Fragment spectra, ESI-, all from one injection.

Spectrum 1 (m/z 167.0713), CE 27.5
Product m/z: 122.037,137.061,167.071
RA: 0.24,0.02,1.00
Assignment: Likely formula C9H12O3 ([M-H]-, ion C9H11O3-). Estimated probability 0.95.
Ranked candidates for C9H12O3 [M-H]-: [3-(hydroxymethyl)-5-methoxyphenyl]methanol, COc1cc(CO)cc(CO)c1: 0.28; 4-(3-hydroxypropyl)benzene-1,2-diol, OCCCc1ccc(O)c(O)c1: 0.08; something else: 0.64
Fragment ions: m/z 122.037 C7H6O2-•; m/z 137.061 C8H9O2- (loss of CH2O); m/z 167.071 C9H11O3- (precursor)

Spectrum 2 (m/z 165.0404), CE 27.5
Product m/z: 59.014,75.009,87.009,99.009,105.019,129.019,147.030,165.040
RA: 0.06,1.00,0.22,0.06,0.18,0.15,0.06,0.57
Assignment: Composition C5H9O6-; not identified further. Estimated probability 1.00.
Fragment ions: m/z 59.014 C2H3O2-; m/z 75.009 C2H3O3- (loss of C3H6O3); m/z 87.009 C3H3O3- (loss of C2H6O3); m/z 99.009 C4H3O3- (loss of CH6O3); m/z 105.019 C3H5O4- (loss of C2H4O2); m/z 129.019 C5H5O4- (loss of 2 H2O); m/z 147.030 C5H7O5- (loss of H2O); m/z 165.040 C5H9O6- (precursor)

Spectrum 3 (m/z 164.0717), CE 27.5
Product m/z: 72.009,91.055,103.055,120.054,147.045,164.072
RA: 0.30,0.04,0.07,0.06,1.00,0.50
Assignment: [M-H]- of C9H11NO2: Phenylalanine, NC(Cc1ccccc1)C(=O)O. Estimated probability 0.97.
Ranked candidates for C9H11NO2 [M-H]-: Phenylalanine, NC(Cc1ccccc1)C(=O)O: 0.97; something else: 0.03
Fragment ions: m/z 72.009 C2H2NO2- (loss of C7H8); m/z 91.055 C7H7- from *Cc1ccccc1; m/z 103.055 C8H7- (loss of CH3NO2); m/z 147.045 C9H7O2- (loss of NH3); m/z 164.072 C9H10NO2- (precursor)

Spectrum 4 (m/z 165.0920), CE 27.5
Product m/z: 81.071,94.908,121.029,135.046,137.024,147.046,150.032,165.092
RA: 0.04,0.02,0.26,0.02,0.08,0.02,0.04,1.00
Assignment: Likely formula C10H14O2 ([M-H]-, ion C10H13O2-). Estimated probability 0.95.
Fragment ions: m/z 81.071 C6H9- (loss of C4H4O2); m/z 121.029 C7H5O2- (loss of C3H8); m/z 135.046 C8H7O2- (loss of C2H6); m/z 165.092 C10H13O2- (precursor)

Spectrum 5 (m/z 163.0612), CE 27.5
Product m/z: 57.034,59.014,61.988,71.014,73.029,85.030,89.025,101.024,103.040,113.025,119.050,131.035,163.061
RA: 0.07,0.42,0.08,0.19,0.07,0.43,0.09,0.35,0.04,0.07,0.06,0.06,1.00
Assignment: Composition C6H11O5-; not identified further. Estimated probability 1.00.
Fragment ions: m/z 57.034 C3H5O-; m/z 59.014 C2H3O2-; m/z 71.014 C3H3O2- (loss of C3H8O3); m/z 73.029 C3H5O2- (loss of C3H6O3); m/z 85.030 C4H5O2- (loss of C2H6O3); m/z 89.025 C3H5O3- (loss of C3H6O2); m/z 101.024 C4H5O3- (loss of C2H6O2); m/z 103.040 C4H7O3- (loss of C2H4O2); m/z 113.025 C5H5O3- (loss of CH6O2); m/z 131.035 C5H7O4- (loss of CH4O); m/z 163.061 C6H11O5- (precursor)

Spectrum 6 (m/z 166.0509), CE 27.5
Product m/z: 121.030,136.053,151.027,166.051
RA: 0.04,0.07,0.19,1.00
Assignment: Likely formula C8H9NO3 ([M-H]-, ion C8H8NO3-). Estimated probability 0.97.
Fragment ions: m/z 121.030 C7H5O2- (loss of CH3NO); m/z 151.027 C7H5NO3-•; m/z 166.051 C8H8NO3- (precursor)

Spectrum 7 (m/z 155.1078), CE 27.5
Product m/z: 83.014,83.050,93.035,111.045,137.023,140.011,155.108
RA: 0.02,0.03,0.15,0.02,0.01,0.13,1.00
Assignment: Likely formula C9H16O2 ([M-H]-, ion C9H15O2-). Estimated probability 0.92.
Fragment ions: m/z 83.014 C4H3O2- (loss of C5H12); m/z 83.050 C5H7O- (loss of C4H8O); m/z 93.035 C6H5O- (loss of C3H10O); m/z 111.045 C6H7O2- (loss of C3H8); m/z 155.108 C9H15O2- (precursor)

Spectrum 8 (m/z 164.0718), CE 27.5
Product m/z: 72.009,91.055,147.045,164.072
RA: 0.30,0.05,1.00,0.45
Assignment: [M-H]- of C9H11NO2: Phenylalanine, NC(Cc1ccccc1)C(=O)O. Estimated probability 0.97.
Ranked candidates for C9H11NO2 [M-H]-: Phenylalanine, NC(Cc1ccccc1)C(=O)O: 0.97; something else: 0.03
Fragment ions: m/z 72.009 C2H2NO2- (loss of C7H8); m/z 91.055 C7H7- from *Cc1ccccc1; m/z 147.045 C9H7O2- (loss of NH3); m/z 164.072 C9H10NO2- (precursor)

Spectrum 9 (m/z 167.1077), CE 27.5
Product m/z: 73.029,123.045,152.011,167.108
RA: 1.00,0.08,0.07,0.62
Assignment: Likely formula C10H16O2 ([M-H]-, ion C10H15O2-). Estimated probability 0.96.
Fragment ions: m/z 73.029 C3H5O2- (loss of C7H10); m/z 123.045 C7H7O2- (loss of C3H8); m/z 167.108 C10H15O2- (precursor)

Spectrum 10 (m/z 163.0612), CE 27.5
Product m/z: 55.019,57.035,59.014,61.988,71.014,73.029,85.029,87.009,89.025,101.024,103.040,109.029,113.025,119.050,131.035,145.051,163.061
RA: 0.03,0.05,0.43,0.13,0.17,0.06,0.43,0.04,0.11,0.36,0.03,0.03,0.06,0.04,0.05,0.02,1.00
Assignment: Composition C6H11O5-; not identified further. Estimated probability 1.00.
Fragment ions: m/z 55.019 C3H3O-; m/z 57.035 C3H5O-; m/z 59.014 C2H3O2-; m/z 71.014 C3H3O2- (loss of C3H8O3); m/z 73.029 C3H5O2- (loss of C3H6O3); m/z 85.029 C4H5O2- (loss of C2H6O3); m/z 87.009 C3H3O3- (loss of C3H8O2); m/z 89.025 C3H5O3- (loss of C3H6O2); m/z 101.024 C4H5O3- (loss of C2H6O2); m/z 103.040 C4H7O3- (loss of C2H4O2); m/z 109.029 C6H5O2- (loss of 3 H2O); m/z 113.025 C5H5O3- (loss of CH6O2); m/z 131.035 C5H7O4- (loss of CH4O); m/z 145.051 C6H9O4- (loss of H2O); m/z 163.061 C6H11O5- (precursor)

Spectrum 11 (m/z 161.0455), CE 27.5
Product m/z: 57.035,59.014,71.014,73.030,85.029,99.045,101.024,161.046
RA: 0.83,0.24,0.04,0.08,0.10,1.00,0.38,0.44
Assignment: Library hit: Meglutol; C6H10O5; [M-H]-; CC(O)(CC(=O)O)CC(=O)O. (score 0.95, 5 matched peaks).
Fragment ions: m/z 57.035 C3H5O-; m/z 59.014 C2H3O2- acetate or sugar cross-ring ion; m/z 73.030 C3H5O2- (loss of C3H4O3); m/z 99.045 C5H7O2- (loss of CH2O3); m/z 101.024 C4H5O3- from *C(C)(O)CC(=O)O; m/z 161.046 C6H9O5- (precursor)

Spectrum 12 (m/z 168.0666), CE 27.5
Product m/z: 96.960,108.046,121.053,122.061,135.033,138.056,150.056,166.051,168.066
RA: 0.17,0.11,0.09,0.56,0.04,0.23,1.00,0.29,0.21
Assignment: [M-H]-, C8H11NO3, Cc1ncc(CO)c(CO)c1O, pyridoxine [level 2].
Fragment ions: m/z 108.046 C6H6NO- (loss of C2H4O2); m/z 122.061 C7H8NO- (loss of CH2O2); m/z 138.056 C7H8NO2- (loss of CH2O); m/z 150.056 C8H8NO2- (loss of H2O); m/z 168.066 C8H10NO3- (precursor)

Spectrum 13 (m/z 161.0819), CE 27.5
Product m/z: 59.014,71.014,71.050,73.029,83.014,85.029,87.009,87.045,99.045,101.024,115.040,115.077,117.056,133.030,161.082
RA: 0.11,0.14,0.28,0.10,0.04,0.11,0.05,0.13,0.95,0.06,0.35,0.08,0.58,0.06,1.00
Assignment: Composition C7H13O4-; not identified further. Estimated probability 1.00.
Fragment ions: m/z 59.014 C2H3O2-; m/z 71.014 C3H3O2- (loss of C4H10O2); m/z 71.050 C4H7O- (loss of C3H6O3); m/z 73.029 C3H5O2- (loss of C4H8O2); m/z 83.014 C4H3O2- (loss of C3H10O2); m/z 85.029 C4H5O2- (loss of C3H8O2); m/z 87.009 C3H3O3- (loss of C4H10O); m/z 87.045 C4H7O2- (loss of C3H6O2); m/z 99.045 C5H7O2- (loss of C2H6O2); m/z 101.024 C4H5O3- (loss of C3H8O); m/z 115.040 C5H7O3- (loss of C2H6O); m/z 115.077 C6H11O2- (loss of CH2O2); m/z 117.056 C5H9O3- (loss of C2H4O); m/z 161.082 C7H13O4- (precursor)

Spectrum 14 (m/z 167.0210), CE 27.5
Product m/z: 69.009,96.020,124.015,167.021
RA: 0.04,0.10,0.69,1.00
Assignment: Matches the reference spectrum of Uric acid. Formula C5H4N4O3, ion [M-H]-, structure O=c1[nH]c(=O)c2[nH]c(=O)[nH]c2[nH]1.
Fragment ions: m/z 69.009 C2HN2O- (loss of C3H2N2O2); m/z 96.020 C3H2N3O- (loss of C2HNO2); m/z 124.015 C4H2N3O2- (loss of HNCO); m/z 167.021 C5H3N4O3- (precursor)

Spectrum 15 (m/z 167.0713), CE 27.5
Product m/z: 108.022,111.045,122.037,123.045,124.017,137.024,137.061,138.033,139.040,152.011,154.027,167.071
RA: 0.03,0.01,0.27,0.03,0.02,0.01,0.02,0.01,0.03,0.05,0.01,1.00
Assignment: Likely formula C9H12O3 ([M-H]-, ion C9H11O3-). Estimated probability 0.97.
Ranked candidates for C9H12O3 [M-H]-: 4-(3-hydroxypropyl)benzene-1,2-diol, OCCCc1ccc(O)c(O)c1: 0.48; something else: 0.52
Fragment ions: m/z 108.022 C6H4O2-•; m/z 111.045 C6H7O2- (loss of C3H4O); m/z 122.037 C7H6O2-•; m/z 123.045 C7H7O2- (loss of C2H4O); m/z 137.024 C7H5O3- (loss of C2H6); m/z 137.061 C8H9O2- (loss of CH2O); m/z 139.040 C7H7O3- (loss of C2H4); m/z 167.071 C9H11O3- (precursor)

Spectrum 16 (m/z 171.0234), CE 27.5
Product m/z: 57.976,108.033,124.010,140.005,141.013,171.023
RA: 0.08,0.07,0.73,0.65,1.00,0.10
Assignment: Likely formula C6H8N2O2S ([M-H]-, ion C6H7N2O2S-). Estimated probability 0.98.
Fragment ions: m/z 57.976 CNS-; m/z 124.010 C5H4N2S-•; m/z 140.005 C5H4N2OS-•; m/z 141.013 C5H5N2OS- (loss of CH2O); m/z 171.023 C6H7N2O2S- (precursor)

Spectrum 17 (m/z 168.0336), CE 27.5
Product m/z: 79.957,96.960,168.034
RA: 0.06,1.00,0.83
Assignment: Likely formula C4H11NO4S ([M-H]-, ion C4H10NO4S-). Estimated probability 1.00.
Ranked candidates for C4H11NO4S [M-H]-: [2-(dimethylamino)ethoxy]sulfonic acid, CN(C)CCOS(=O)(=O)O: 0.18; 2-(ethylamino)ethyl hydrogen sulfate, CCNCCOS(=O)(=O)O: 0.07; (2-amino-2-methylpropyl) hydrogen sulfate, CC(C)(N)COS(=O)(=O)O: 0.03; something else: 0.72
Fragment ions: m/z 96.960 HO4S- (loss of C4H9N); m/z 168.034 C4H10NO4S- (precursor)

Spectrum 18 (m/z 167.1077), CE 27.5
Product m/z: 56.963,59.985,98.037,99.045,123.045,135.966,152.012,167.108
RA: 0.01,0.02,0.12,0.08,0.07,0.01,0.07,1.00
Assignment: Likely formula C10H16O2 ([M-H]-, ion C10H15O2-). Estimated probability 0.91.
Ranked candidates for C10H16O2 [M-H]-: 3-methylbut-3-enyl (Z)-2-methylbut-2-enoate, C=C(C)CCOC(=O)C(C)=CC: 0.14; something else: 0.86
Fragment ions: m/z 99.045 C5H7O2- (loss of C5H8); m/z 123.045 C7H7O2- (loss of C3H8); m/z 167.108 C10H15O2- (precursor)

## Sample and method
Source given for the study: Taxus wallichiana var. chinensis
Mass spectrometer: Q Exactive
Title: Reference metabolome of Taxus wallichiana var. chinensis, several tissues, redundant spectra removed
